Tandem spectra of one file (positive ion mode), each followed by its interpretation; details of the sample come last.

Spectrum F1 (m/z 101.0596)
strong (>30%): 55.0545 [C4H7+] 59.0494 [C3H7O+] 101.0596 [C5H9O2+ (precursor)]
medium (5-30%): 73.0648 [C4H9O+] 83.0491 [C5H7O+] 83.0854
weak (<5%): 53.0389 56.0498 57.0531 69.0334
Interpretation: Ion formula C5H9O2+; adduct and structure open. Class: Lactones. RT = 123 s

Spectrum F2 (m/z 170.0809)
strong (>30%): 170.0813 [C8H12NO3+ (precursor)]
medium (5-30%): 108.0443 [C6H6NO+] 126.0548 [C6H8NO2+]
weak (<5%): 92.0495 93.0571 96.0443 [C5H6NO+] 124.0506 124.0758 [C7H10NO+] 146.9936 152.0819
Interpretation: Ion formula C8H12NO3+; adduct and structure open. RT = 124 s.
Structure candidates for C8H11NO3 [M+H]+, most likely first: 1-(2-hydroxyethyl)-2-(hydroxymethyl)pyridin-4-one, O=c1ccn(CCO)c(CO)c1: 0.10; other: 0.90

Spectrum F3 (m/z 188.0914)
strong (>30%): 128.0704 [C6H10NO2+] 142.0861 [C7H12NO2+] 188.0915 [C8H14NO4+ (precursor)]
weak (<5%): 70.0648 84.0445 100.0756 114.0659 131.9503 149.9610 170.0809
Interpretation: Ion formula C8H14NO4+; adduct and structure open. Class: Carboxylic acids and derivatives. RT = 119 s

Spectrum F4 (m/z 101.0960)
strong (>30%): 55.0545 [C4H7+] 59.0494 [C3H7O+]
medium (5-30%): 73.0648 [C4H9O+] 83.0490 83.0855 [C6H11+] 101.0961 [C6H13O+ (precursor)]
weak (<5%): 53.0389 [C4H5+] 55.0182 56.0498 57.0531 57.0701 [C4H9+] 59.9305 69.0335 73.0284
Interpretation: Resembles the [M+H]+ spectrum of 2-Pentanone (CCCC(C)=O, m/z 87.0804); the precursor differs by +CH2. Likely C6H12O, observed as [M+H]+. Probably one more CH2 (methylated form or homolog); the site is not known. Treat the relationship as a lead only. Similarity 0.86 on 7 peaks. RT = 122 s

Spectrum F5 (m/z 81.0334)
strong (>30%): 53.0389 [C4H5+] 79.0542 81.0334 [C5H5O+ (precursor)]
weak (<5%): 51.0233 53.0025 62.9901 65.0387 66.0466
Interpretation: Ion formula C5H5O+; adduct and structure open. RT = 118 s

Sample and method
Organism: Homo sapiens
Treatment: omnivore diet
Material: stool
Extract: lyophilized
Method: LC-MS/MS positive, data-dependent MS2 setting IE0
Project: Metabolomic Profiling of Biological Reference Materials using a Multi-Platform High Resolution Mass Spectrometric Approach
